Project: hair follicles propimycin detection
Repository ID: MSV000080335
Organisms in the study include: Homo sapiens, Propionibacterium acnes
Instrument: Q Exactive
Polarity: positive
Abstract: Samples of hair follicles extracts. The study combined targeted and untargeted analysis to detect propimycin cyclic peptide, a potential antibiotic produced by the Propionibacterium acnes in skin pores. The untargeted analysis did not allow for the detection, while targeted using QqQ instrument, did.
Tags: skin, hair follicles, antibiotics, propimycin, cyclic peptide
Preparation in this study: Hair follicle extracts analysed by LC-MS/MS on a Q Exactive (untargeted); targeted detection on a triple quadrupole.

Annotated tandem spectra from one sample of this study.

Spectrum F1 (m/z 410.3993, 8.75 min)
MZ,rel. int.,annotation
81.070,0.272,C6H9+
83.086,0.283,C6H11+
95.086,0.354,C7H11+
97.101,0.279,C7H13+
109.101,0.255,C8H13+
135.117,0.150,
272.295,0.162,C17H38NO+
392.389,0.276,C26H50NO+ loss of H2O
393.382,0.226,
410.400,1.000,C26H52NO2+ (precursor)
Annotation: Tentative composition C26H52NO2+. Confidence 0.70.

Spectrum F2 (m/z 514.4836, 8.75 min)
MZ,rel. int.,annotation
95.086,0.162,C7H11+
228.232,0.146,C14H30NO+
250.253,0.363,C17H32N+
254.248,0.147,C16H32NO+
268.263,0.488,C17H34NO+
286.273,0.351,C17H36NO2+
304.284,0.147,C17H38NO3+
478.462,0.149,C31H60NO2+ loss of 2 H2O
496.472,1.000,C31H62NO3+ loss of H2O
497.475,0.428,
Annotation: Ion C31H64NO4+, likely [M+H]+ of C31H63NO4; structure open. Likely class: Sphingolipids. Confidence 1.00.

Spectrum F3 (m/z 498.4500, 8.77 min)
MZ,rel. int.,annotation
97.101,0.043,C7H13+
125.096,0.047,C8H13O+
215.128,0.184,C11H19O4+
254.284,1.000,C17H36N+
255.287,0.236,
271.191,0.145,C15H27O4+
272.294,0.166,C17H38NO+
273.296,0.040,
424.380,0.038,
498.452,0.658,C30H60NO4+ (precursor)
Annotation: Ion formula C30H60NO4+; adduct and structure open. Likely class: Fatty Acyls. Confidence 0.94.

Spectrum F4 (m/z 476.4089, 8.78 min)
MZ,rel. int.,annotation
81.070,1.000,C6H9+
83.086,0.319,C6H11+
93.070,0.405,C7H9+
95.086,0.942,C7H11+
107.085,0.466,C8H11+
109.101,0.653,C8H13+
119.085,0.307,C9H11+
121.101,0.513,
135.117,0.398,
250.253,0.531,C17H32N+
Annotation: Ion formula C30H54NO3+; adduct and structure open. Confidence 0.99.

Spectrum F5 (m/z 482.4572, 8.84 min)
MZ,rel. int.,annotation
82.064,0.077,C5H8N+
224.237,0.099,C15H30N+
236.237,1.000,C16H30N+
237.241,0.193,
250.253,0.173,C17H32N+
252.269,0.061,C17H34N+
254.248,0.097,C16H32NO+
264.268,0.686,C18H34N+
265.271,0.160,
282.278,0.067,C18H36NO+
Annotation: Fragments are those of a ceramide. Mass fits Cer 30:1;O2, C30H59NO3, as [M+H]+. Sum composition; the individual chains are not resolved.

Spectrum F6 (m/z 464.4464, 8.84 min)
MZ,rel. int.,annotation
81.070,0.091,C6H9+
95.086,0.112,C7H11+
224.237,0.113,C15H30N+
236.237,1.000,C16H30N+
237.241,0.176,
250.253,0.177,C17H32N+
252.268,0.087,C17H34N+
254.248,0.090,C16H32NO+
264.268,0.761,C18H34N+
265.271,0.177,
Annotation: Cer 30:1;O2, C30H59NO3, [M+H-H2O]+; ceramide by its class-specific fragments. Only the total of carbons and double bonds is known.

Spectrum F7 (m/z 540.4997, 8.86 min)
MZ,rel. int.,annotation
81.070,0.287,C6H9+
83.086,0.185,C6H11+
95.086,0.307,C7H11+
109.101,0.191,C8H13+
121.101,0.221,
250.253,0.376,C17H32N+
268.263,0.404,C17H34NO+
286.274,0.326,C17H36NO2+
522.488,1.000,C33H64NO3+ loss of H2O
523.491,0.415,
Annotation: Ion formula C33H66NO4+; adduct and structure open. Confidence 1.00.

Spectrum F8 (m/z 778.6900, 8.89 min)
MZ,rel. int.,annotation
81.070,0.734,C6H9+
83.086,0.439,C6H11+
95.085,0.974,C7H11+
109.101,0.571,C8H13+
121.101,0.721,
123.117,0.410,
135.117,0.499,
507.441,1.000,C32H59O4+
508.444,0.466,
521.456,0.495,C33H61O4+
Annotation: triacylglycerol; TG 45:2; C48H88O6; [M+NH4]+. Only the total of carbons and double bonds is known.

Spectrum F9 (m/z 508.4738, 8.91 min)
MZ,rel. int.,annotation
95.086,0.118,C7H11+
236.237,0.829,C16H30N+
237.241,0.144,
250.253,0.410,C17H32N+
254.248,0.107,C16H32NO+
262.253,0.444,C18H32N+
264.268,1.000,C18H34N+
265.272,0.223,
282.279,0.112,C18H36NO+
490.462,0.114,C32H60NO2+ loss of H2O
Annotation: Cer 32:2;O2, C32H61NO3, [M+H]+; ceramide by its class-specific fragments. Only the total of carbons and double bonds is known.

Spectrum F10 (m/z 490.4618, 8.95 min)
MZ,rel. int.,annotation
81.070,0.082,C6H9+
95.086,0.084,C7H11+
236.237,0.395,C16H30N+
237.241,0.079,
250.253,0.226,C17H32N+
252.269,0.084,C17H34N+
262.253,0.166,C18H32N+
264.268,1.000,C18H34N+
265.272,0.213,
282.279,0.102,C18H36NO+
Annotation: Level 3: Cer 32:2;O2 | C32H61NO3 | [M+H-H2O]+.

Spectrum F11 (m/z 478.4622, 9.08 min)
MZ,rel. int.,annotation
82.065,0.081,C5H8N+
95.086,0.072,C7H11+
236.237,0.276,C16H30N+
237.241,0.050,
238.253,0.086,C16H32N+
250.253,1.000,C17H32N+
251.256,0.205,
264.268,0.198,C18H34N+
268.263,0.112,C17H34NO+
478.461,0.062,C31H60NO2+ (precursor)
Annotation: [M+H-H2O]+ of Cer 31:1;O2, C31H61NO3. Confidence 0.95.

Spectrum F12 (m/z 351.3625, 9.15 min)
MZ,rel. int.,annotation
81.070,0.683,C6H9+
83.086,0.737,C6H11+
85.101,0.163,C6H13+
95.086,0.776,C7H11+
97.101,1.000,C7H13+
109.101,0.571,C8H13+
111.117,0.470,C8H15+
123.117,0.296,
125.132,0.183,C9H17+
137.132,0.139,C10H17+
Annotation: Ion formula C24H47O+; adduct and structure open. Confidence 0.97.

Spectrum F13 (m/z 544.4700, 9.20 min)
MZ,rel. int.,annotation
81.070,0.106,C6H9+
83.086,0.058,C6H11+
93.070,0.054,C7H9+
95.086,0.104,C7H11+
97.101,0.051,C7H13+
109.101,0.061,C8H13+
121.101,0.054,
461.339,0.057,
525.506,0.057,
544.470,1.000,C33H63NNaO3+ (precursor)
Annotation: [M+Na]+ of Cer 33:2;O2, C33H63NO3. This ion alone may not settle the call. Confidence 0.91.

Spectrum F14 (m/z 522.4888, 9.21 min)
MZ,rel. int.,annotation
82.065,0.070,C5H8N+
95.086,0.078,C7H11+
238.253,0.086,C16H32N+
250.253,1.000,C17H32N+
251.256,0.204,
262.253,0.148,C18H32N+
264.268,0.519,C18H34N+
265.272,0.119,
268.263,0.105,C17H34NO+
504.477,0.084,C33H62NO2+ loss of H2O
Annotation: [M+H]+ of Cer 33:2;O2, C33H63NO3 (rule-based lipid annotation).

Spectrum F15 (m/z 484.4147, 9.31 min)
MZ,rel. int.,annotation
81.070,0.789,C6H9+
84.081,0.458,C5H10N+
93.070,0.414,C7H9+
95.086,0.708,C7H11+
107.085,0.593,C8H11+
109.101,0.558,C8H13+
121.101,0.339,
135.117,0.488,
150.127,0.263,C10H16N+
484.415,1.000,C32H54NO2+ (precursor)
Annotation: Ion formula C32H54NO2+; adduct and structure open. Likely class: Prenol lipids. Confidence 1.00.

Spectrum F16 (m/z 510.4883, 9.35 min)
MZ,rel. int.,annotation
82.065,0.057,C5H8N+
236.237,0.310,C16H30N+
237.241,0.056,
250.253,0.280,C17H32N+
251.256,0.061,
252.268,0.093,C17H34N+
264.268,1.000,C18H34N+
265.272,0.239,
282.279,0.104,C18H36NO+
492.478,0.115,C32H62NO2+ loss of H2O
Annotation: [M+H]+ of Cer 32:1;O2, C32H63NO3 (rule-based lipid annotation). Only the total of carbons and double bonds is known.

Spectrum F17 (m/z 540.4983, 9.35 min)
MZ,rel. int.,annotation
95.086,0.058,C7H11+
238.253,0.222,C16H32N+
250.253,1.000,C17H32N+
251.256,0.210,
264.268,0.125,C18H34N+
268.263,0.157,C17H34NO+
492.477,0.054,C32H62NO2+ loss of CH4O2
504.477,0.093,C33H62NO2+ loss of 2 H2O
522.487,0.049,C33H64NO3+ loss of H2O
524.503,0.170,
Annotation: Ion formula C33H66NO4+; adduct and structure open. Confidence 1.00.

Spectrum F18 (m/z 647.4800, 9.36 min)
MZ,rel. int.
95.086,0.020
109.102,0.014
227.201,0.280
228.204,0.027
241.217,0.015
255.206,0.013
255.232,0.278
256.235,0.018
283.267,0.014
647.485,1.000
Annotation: Not annotated.

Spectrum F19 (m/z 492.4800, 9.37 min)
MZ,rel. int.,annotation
81.070,0.058,C6H9+
82.065,0.076,C5H8N+
95.086,0.060,C7H11+
236.237,0.306,C16H30N+
250.253,0.265,C17H32N+
252.269,0.109,C17H34N+
264.268,1.000,C18H34N+
265.272,0.220,
268.263,0.056,C17H34NO+
282.279,0.110,C18H36NO+
Annotation: Fragments are those of a ceramide. Mass fits Cer 32:1;O2, C32H63NO3, as [M+H-H2O]+. Sum composition; the individual chains are not resolved.

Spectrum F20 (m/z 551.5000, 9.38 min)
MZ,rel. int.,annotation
81.070,0.458,C6H9+
83.086,0.338,C6H11+
85.101,0.346,C6H13+
95.086,0.666,C7H11+
97.101,0.284,C7H13+
109.101,0.437,C8H13+
298.274,0.649,
316.284,0.355,
534.486,0.221,
551.504,1.000,C35H67O4+ (precursor)
Annotation: Ion formula C35H67O4+; adduct and structure open. Likely class: Glycerolipids. Confidence 0.96.

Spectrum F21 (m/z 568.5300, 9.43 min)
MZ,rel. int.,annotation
81.070,0.255,C6H9+
95.085,0.344,C7H11+
109.101,0.216,C8H13+
250.253,0.277,C17H32N+
268.263,0.361,C17H34NO+
282.279,0.235,C18H36NO+
286.273,0.323,C17H36NO2+
532.509,0.189,C35H66NO2+ loss of 2 H2O
550.518,1.000,C35H68NO3+ loss of H2O
551.520,0.528,
Annotation: Ion C35H70NO4+, likely [M+H]+ of C35H69NO4; structure open. Confidence 0.94.

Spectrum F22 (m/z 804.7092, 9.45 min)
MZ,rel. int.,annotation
81.070,0.746,C6H9+
83.086,0.416,C6H11+
95.086,0.932,C7H11+
109.101,0.455,C8H13+
121.101,0.727,
135.117,0.540,
311.257,0.422,C19H35O3+
533.457,1.000,C34H61O4+
547.472,0.715,C35H63O4+
561.487,0.386,C36H65O4+
Annotation: Ion formula C50H94NO6+; adduct and structure open. Likely class: Glycerolipids. Confidence 1.00.

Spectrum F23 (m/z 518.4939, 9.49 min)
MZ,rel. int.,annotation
81.070,0.047,C6H9+
82.065,0.058,C5H8N+
95.085,0.046,C7H11+
250.253,0.039,
252.268,0.105,C17H34N+
262.253,0.087,C18H32N+
264.242,0.047,
264.268,1.000,C18H34N+
265.272,0.208,
282.279,0.107,C18H36NO+
Annotation: [M+H-H2O]+ of Cer 18:1;O2/16:1, C34H65NO3 (rule-based lipid annotation).

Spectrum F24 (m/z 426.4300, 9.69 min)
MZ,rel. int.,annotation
81.070,0.358,C6H9+
95.086,0.447,C7H11+
107.086,0.160,C8H11+
109.101,0.412,C8H13+
121.101,0.176,
123.117,0.227,
135.117,0.178,
149.133,0.175,C11H17+
409.409,0.294,
426.431,1.000,C27H56NO2+ (precursor)
Annotation: Ion formula C27H56NO2+; adduct and structure open. Confidence 0.92.

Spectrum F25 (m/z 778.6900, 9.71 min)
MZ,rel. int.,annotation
81.070,0.425,C6H9+
95.086,0.547,C7H11+
109.101,0.346,C8H13+
121.101,0.497,
135.117,0.390,
507.441,1.000,C32H59O4+
508.445,0.400,
519.441,0.314,C33H59O4+
521.457,0.601,C33H61O4+
535.473,0.485,C34H63O4+
Annotation: Level 3: TG 45:2 | C48H88O6 | [M+NH4]+. Only the total of carbons and double bonds is known.

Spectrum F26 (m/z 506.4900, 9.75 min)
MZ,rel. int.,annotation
95.086,0.135,C7H11+
121.101,0.117,
135.117,0.130,
219.211,0.158,C16H27+
237.221,0.134,C16H29O+
250.253,1.000,C17H32N+
251.256,0.202,
264.268,0.809,C18H34N+
265.272,0.169,
268.263,0.127,C17H34NO+
Annotation: Fragments are those of a ceramide. Mass fits Cer 33:1;O2, C33H65NO3, as [M+H-H2O]+. Only the total of carbons and double bonds is known.

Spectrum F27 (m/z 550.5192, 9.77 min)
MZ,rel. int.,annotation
81.070,0.090,C6H9+
95.086,0.105,C7H11+
238.253,0.099,C16H32N+
250.253,1.000,C17H32N+
251.256,0.195,
264.268,0.548,C18H34N+
265.272,0.111,
268.263,0.114,C17H34NO+
278.284,0.141,C19H36N+
282.279,0.099,C18H36NO+
Annotation: Fragments are those of a ceramide. Mass fits Cer 35:2;O2, C35H67NO3, as [M+H]+.

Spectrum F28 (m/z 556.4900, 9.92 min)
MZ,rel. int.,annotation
81.070,0.277,C6H9+
83.086,0.231,C6H11+
95.086,0.357,C7H11+
109.101,0.224,C8H13+
121.101,0.250,
285.242,1.000,C17H33O3+
286.246,0.221,
311.257,0.381,C19H35O3+
313.272,0.282,C19H37O3+
521.454,0.254,C33H61O4+ loss of H2O + NH3
Annotation: Ion C33H66NO5+, likely [M+NH4]+ of C33H62O5; structure open. Likely class: Glycerolipids. Confidence 0.98.

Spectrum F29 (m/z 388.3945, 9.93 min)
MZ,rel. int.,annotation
91.054,0.360,C7H7+
92.058,0.032,
296.331,0.219,C20H42N+ loss of C7H8
297.334,0.058,
388.394,1.000,C27H50N+ (precursor)
Annotation: [M]+ of C27H50N: N-Benzyldimethylstearyl ammonium, CCCCCCCCCCCCCCCCCC[N+](C)(C)Cc1ccccc1, or an isomer much like it. Likely class: Benzene and substituted derivatives. Confidence 0.96.
Chance of each structure for C27H50N [M]+: N-Benzyldimethylstearyl ammonium, CCCCCCCCCCCCCCCCCC[N+](C)(C)Cc1ccccc1 (96%) | none of these (4%)

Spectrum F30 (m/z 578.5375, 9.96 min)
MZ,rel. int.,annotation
81.070,0.213,C6H9+
83.086,0.196,C6H11+
85.101,1.000,C6H13+
95.086,0.245,C7H11+
97.101,0.281,C7H13+
109.101,0.168,C8H13+
117.091,0.284,C6H13O2+
308.294,0.191,C20H38NO+
310.310,0.295,C20H40NO+
447.347,0.184,
Annotation: Ion formula C33H72NO6+; adduct and structure open. Likely class: Organooxygen compounds. Confidence 0.98.

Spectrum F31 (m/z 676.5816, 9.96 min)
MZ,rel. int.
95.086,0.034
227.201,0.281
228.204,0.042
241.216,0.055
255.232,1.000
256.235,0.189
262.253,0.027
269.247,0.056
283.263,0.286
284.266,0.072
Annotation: No confident match or formula.

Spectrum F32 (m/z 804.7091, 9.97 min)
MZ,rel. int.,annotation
81.070,0.622,C6H9+
83.086,0.389,C6H11+
95.086,0.604,C7H11+
109.101,0.351,C8H13+
121.101,0.786,
135.117,0.513,
311.258,0.378,C19H35O3+
533.457,1.000,C34H61O4+
534.460,0.363,
547.472,0.512,C35H63O4+
Annotation: Level 3: TG 47:3 | C50H90O6 | [M+NH4]+. Sum composition; the individual chains are not resolved.
